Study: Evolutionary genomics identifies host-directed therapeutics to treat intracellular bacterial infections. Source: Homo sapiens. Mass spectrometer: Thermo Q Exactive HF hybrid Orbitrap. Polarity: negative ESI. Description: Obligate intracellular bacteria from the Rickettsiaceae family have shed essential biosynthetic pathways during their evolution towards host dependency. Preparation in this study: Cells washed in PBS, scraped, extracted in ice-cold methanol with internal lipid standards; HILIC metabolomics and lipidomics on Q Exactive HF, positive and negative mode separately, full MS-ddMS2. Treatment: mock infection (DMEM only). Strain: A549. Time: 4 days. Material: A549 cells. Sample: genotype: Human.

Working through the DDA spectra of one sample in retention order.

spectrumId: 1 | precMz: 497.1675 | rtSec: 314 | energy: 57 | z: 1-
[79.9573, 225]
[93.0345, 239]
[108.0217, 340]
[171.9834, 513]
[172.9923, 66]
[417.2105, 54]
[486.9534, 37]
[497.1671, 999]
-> Ion C24H33O7S2-, likely [M-H]- of C24H34O7S2; structure open. Class: Benzene and substituted derivatives. Estimated probability 0.99.
Assigned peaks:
93.0345: C6H5O-
108.0217: C6H4O2-•
171.9834: C6H4O4S-•
172.9923: C6H5O4S-
417.2105: C24H33O4S- (loss of SO3)
497.1671: precursor
Candidates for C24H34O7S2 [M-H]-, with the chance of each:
4-dodecyl-2-(4-sulfophenoxy)benzenesulfonic acid, CCCCCCCCCCCCc1ccc(S(=O)(=O)O)c(Oc2ccc(S(=O)(=O)O)cc2)c1 0.22
2-dodecyl-4-(4-sulfophenoxy)benzenesulfonic acid, CCCCCCCCCCCCc1cc(Oc2ccc(S(=O)(=O)O)cc2)ccc1S(=O)(=O)O 0.07
2-dodecyl-6-(4-sulfophenoxy)benzenesulfonic acid, CCCCCCCCCCCCc1cccc(Oc2ccc(S(=O)(=O)O)cc2)c1S(=O)(=O)O 0.07
2-dodecyl-3-(2-sulfophenoxy)benzenesulfonic acid, CCCCCCCCCCCCc1c(Oc2ccccc2S(=O)(=O)O)cccc1S(=O)(=O)O 0.05
5-dodecyl-2-(4-sulfophenoxy)benzenesulfonic acid, CCCCCCCCCCCCc1ccc(Oc2ccc(S(=O)(=O)O)cc2)c(S(=O)(=O)O)c1 0.04
none of these 0.55

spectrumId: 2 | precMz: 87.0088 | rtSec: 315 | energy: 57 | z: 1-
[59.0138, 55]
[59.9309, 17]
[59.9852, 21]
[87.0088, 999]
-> Ion C3H3O3-, likely [M-H]- of C3H4O3; structure open. Estimated probability 0.98.
Assigned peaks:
59.0138: C2H3O2- (loss of CO)
87.0088: precursor
Candidates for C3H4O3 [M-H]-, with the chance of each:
Pyruvic acid, CC(=O)C(=O)O 0.19
3-Oxopropanoic acid, O=CCC(=O)O 0.05
none of these 0.76

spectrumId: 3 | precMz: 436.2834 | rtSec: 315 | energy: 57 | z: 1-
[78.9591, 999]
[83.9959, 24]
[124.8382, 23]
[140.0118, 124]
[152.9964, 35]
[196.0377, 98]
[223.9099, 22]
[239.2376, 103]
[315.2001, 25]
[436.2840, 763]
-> Ion C21H43NO6P-, likely [M-H]- of C21H44NO6P; structure open. Estimated probability 0.99.
Assigned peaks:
78.9591: O3P-
140.0118: C2H7NO4P-
196.0377: C5H11NO5P-
239.2376: C16H31O- (loss of C5H12NO5P)
436.2840: precursor
